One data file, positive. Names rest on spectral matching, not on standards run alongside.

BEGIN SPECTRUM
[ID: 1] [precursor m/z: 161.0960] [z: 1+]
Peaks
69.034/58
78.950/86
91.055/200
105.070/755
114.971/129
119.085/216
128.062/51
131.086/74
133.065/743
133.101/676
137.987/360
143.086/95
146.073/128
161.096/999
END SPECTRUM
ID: The ion is C11H13O+. Retention 449 s.

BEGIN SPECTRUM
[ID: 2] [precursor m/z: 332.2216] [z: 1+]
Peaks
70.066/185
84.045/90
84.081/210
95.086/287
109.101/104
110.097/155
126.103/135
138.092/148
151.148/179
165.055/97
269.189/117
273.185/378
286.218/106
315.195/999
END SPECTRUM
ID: Best ion formula, uncertain: C20H30NO3+. Retention 450 s.

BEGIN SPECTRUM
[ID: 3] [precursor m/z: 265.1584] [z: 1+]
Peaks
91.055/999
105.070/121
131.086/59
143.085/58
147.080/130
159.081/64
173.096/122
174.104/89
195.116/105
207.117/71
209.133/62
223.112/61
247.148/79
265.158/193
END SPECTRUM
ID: The ion is C19H21O+. Retention 455 s.

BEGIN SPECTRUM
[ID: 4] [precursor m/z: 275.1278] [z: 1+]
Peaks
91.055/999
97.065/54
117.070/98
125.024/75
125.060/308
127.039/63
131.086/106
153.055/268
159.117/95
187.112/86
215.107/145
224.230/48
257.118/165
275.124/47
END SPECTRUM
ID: The ion is C16H19O4+. Retention 460 s.

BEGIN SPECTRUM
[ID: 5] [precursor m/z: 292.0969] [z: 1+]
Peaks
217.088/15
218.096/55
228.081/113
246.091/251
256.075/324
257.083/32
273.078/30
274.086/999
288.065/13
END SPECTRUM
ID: Ion C18H14NO3+, likely [M+H]+ of C18H13NO3; structure open. Retention 466 s.

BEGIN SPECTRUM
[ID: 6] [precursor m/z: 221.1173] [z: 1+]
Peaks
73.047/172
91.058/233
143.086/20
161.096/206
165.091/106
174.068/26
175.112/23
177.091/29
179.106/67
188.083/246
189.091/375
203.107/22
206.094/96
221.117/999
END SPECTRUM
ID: The ion is C13H17O3+. Retention 472 s.

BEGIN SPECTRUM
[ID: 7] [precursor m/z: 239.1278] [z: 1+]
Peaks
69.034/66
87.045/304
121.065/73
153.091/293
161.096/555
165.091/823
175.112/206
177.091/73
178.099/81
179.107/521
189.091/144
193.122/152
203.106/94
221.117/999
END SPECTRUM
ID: Ion C13H19O4+, likely [M+H]+ of C13H18O4; structure open. Retention 472 s.

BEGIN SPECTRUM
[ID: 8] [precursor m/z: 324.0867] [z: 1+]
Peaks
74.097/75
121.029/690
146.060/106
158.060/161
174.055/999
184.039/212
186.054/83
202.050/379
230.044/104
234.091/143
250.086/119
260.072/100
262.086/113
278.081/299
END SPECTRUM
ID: Ion C18H14NO5+, likely [M+H]+ of C18H13NO5; structure open. Retention 472 s.

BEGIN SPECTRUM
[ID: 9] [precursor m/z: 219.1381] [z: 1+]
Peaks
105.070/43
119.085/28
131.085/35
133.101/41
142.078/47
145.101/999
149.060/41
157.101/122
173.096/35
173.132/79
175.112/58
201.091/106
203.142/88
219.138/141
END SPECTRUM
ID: The ion is C14H19O2+. Retention 475 s.

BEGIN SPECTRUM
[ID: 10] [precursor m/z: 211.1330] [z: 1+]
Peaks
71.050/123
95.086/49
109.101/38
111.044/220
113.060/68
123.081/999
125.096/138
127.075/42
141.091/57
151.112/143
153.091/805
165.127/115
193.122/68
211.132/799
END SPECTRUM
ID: The ion is C12H19O3+. Retention 476 s.

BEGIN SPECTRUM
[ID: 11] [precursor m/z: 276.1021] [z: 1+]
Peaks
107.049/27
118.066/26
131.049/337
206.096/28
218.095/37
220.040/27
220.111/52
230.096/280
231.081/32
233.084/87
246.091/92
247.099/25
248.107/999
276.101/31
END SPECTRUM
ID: The ion is C18H14NO2+. Retention 489 s.

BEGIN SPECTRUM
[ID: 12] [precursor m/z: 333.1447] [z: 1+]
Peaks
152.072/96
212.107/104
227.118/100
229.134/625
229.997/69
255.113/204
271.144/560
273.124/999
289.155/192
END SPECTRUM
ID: Ion C17H21N2O5+, likely [M+H]+ of C17H20N2O5; structure open. Retention 490 s.
Candidates for C17H20N2O5 [M+H]+, with the chance of each: CCC1=C(C)C(=O)NC1=Cc1[nH]c(C(=O)O)c(CCC(=O)O)c1C (17%); none of these (83%)

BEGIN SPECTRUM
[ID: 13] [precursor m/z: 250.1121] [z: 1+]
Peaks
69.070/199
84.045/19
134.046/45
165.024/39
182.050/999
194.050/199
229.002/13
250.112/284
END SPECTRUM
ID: The ion is C11H16N5S+. Retention 497 s.

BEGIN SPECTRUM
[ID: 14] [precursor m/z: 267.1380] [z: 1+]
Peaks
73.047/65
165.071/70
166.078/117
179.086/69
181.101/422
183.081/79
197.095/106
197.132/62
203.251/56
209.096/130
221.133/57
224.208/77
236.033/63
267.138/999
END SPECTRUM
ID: The ion is C18H19O2+. Retention 498 s.

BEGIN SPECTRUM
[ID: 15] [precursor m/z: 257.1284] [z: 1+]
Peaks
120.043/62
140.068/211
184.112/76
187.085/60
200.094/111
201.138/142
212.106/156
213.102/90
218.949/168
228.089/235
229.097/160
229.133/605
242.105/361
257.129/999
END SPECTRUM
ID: The ion is C15H17N2O2+. May be an in-source fragment. Retention 500 s.

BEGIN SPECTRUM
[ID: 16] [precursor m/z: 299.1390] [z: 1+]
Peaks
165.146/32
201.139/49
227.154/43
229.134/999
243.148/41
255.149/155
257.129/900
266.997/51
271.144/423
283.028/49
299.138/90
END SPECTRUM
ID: The ion is C17H19N2O3+. Retention 506 s.

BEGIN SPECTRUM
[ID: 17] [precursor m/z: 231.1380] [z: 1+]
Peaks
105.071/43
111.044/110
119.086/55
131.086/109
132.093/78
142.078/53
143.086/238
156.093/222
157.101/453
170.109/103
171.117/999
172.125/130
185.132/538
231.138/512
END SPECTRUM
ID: The ion is C15H19O2+. Retention 507 s.

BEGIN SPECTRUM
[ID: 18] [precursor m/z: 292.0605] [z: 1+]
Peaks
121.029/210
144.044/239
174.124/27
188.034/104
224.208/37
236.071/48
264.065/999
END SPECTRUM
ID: The ion is C17H10NO4+. Retention 511 s.

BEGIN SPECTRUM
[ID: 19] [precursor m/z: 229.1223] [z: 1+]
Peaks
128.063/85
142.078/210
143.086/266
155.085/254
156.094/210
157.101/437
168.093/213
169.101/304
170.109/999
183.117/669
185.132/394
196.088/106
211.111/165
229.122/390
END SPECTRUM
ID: The ion is C15H17O2+. Retention 512 s.

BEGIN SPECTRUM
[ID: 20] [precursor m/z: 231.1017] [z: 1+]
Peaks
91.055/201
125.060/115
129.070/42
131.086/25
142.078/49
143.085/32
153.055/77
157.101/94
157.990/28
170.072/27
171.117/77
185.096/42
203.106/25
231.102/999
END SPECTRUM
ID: The ion is C14H15O3+. Retention 520 s.

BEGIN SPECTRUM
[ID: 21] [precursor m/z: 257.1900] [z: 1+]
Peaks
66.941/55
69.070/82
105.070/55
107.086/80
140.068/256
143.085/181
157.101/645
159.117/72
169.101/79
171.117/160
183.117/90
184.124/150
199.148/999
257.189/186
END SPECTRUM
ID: The ion is C18H25O+. Retention 526 s.

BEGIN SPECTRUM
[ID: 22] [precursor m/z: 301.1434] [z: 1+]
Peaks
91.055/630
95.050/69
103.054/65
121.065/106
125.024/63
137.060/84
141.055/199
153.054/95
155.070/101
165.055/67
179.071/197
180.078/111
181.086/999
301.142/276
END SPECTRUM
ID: The ion is C18H21O4+. Retention 535 s.

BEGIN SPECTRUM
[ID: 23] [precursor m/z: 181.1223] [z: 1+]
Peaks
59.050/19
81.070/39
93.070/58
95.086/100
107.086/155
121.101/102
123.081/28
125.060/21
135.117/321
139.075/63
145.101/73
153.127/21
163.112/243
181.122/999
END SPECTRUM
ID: C11H16O2, seen as [M+H]+. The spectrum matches Dihydroactinidiolide, CC1(C)CCCC2(C)OC(=O)C=C12 (MSI level 2). Retention 543 s.

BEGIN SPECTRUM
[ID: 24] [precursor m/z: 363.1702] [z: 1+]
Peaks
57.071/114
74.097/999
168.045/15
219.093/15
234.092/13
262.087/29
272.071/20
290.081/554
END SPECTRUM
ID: Ion C22H23N2O3+, likely [M+H]+ of C22H22N2O3; structure open. Retention 544 s.

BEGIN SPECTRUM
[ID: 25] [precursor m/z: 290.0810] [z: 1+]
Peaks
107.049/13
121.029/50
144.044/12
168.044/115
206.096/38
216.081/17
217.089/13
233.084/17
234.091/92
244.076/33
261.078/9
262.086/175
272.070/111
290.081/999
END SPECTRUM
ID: The ion is C18H12NO3+. May be an in-source fragment of scan 24. Retention 547 s.

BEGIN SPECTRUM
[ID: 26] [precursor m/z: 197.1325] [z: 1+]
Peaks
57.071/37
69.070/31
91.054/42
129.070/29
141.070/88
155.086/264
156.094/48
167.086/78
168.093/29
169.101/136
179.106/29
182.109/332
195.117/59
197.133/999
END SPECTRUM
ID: The ion is C15H17+. Retention 557 s.

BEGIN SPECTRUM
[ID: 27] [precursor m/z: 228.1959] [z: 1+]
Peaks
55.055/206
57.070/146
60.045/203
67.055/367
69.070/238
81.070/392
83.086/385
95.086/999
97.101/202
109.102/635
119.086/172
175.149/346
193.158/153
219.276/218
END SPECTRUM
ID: The ion is C13H26NO2+. Retention 563 s.

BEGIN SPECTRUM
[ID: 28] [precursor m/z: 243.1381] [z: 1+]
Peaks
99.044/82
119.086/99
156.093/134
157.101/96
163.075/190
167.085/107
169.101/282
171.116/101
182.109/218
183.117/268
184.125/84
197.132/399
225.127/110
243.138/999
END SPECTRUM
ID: The ion is C16H19O2+. Retention 563 s.

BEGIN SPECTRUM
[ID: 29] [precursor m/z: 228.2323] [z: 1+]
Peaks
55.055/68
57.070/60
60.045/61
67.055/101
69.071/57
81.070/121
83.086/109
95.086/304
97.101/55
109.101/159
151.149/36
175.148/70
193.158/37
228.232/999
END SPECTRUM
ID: Ion C14H30NO+, likely [M+H]+ of C14H29NO; structure open. Retention 564 s.

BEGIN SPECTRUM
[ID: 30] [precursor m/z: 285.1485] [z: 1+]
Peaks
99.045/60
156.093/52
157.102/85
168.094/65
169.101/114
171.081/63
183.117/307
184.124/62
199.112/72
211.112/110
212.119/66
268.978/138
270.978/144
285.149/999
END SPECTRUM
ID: The ion is C18H21O3+. Retention 577 s.

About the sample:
Species: Nodularia sphaerocarpa PCC 7804
MS platform: Q Exactive HF
Preparation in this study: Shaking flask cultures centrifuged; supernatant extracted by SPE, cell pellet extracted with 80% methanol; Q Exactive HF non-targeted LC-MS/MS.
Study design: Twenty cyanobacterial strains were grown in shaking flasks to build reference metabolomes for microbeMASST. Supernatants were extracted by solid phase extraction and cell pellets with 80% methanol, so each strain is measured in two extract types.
Run details: setting: shaking flask culture; extract: solid phase extraction; material: culture supernatant
Title: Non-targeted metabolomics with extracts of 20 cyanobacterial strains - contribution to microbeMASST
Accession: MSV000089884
